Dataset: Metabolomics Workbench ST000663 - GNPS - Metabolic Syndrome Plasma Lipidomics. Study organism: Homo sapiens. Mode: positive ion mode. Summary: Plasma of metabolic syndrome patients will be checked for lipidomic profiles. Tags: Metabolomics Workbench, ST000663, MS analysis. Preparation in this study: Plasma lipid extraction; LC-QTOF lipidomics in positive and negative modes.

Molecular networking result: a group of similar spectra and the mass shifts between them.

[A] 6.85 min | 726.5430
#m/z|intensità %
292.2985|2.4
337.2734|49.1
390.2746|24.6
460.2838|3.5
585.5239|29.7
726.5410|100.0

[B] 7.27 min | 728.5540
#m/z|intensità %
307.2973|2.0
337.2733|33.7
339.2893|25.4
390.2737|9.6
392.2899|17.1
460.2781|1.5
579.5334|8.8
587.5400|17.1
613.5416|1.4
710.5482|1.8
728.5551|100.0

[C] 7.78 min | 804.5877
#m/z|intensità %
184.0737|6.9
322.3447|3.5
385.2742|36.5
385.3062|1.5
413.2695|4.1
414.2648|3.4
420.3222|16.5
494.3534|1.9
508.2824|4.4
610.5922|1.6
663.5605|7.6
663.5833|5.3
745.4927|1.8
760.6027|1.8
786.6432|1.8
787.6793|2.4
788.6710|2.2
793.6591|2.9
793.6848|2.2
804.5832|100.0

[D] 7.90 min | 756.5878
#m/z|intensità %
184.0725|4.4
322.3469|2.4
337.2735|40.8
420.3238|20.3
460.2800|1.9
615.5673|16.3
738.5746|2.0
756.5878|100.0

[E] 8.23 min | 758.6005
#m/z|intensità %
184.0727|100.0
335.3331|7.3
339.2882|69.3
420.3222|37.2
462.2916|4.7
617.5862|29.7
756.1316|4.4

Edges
D vs A: delta m/z 30.0449, +C2H6
B vs A: delta m/z 2.0110, +H2
E vs D: delta m/z 2.0127, +H2
C vs D: delta m/z 47.9999, +C4

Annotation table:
A: Lipid PE O-36:4 (C41H76NO7P, [M+H]+); chains and positions are not fixed.
D: Composition C43H83NO7P+; not identified further.
B: Likely formula C41H78NO7P ([M+H]+, ion C41H79NO7P+). Class: Glycerophospholipids.
E: Composition C43H85NO7P+; not identified further. Class: Glycerophospholipids.
C: Level 3: C47H82NO7P | [M+H]+ | PE O-42:7 or isomer. Sum composition; the individual chains are not resolved. Class: ether phosphatidylethanolamine.
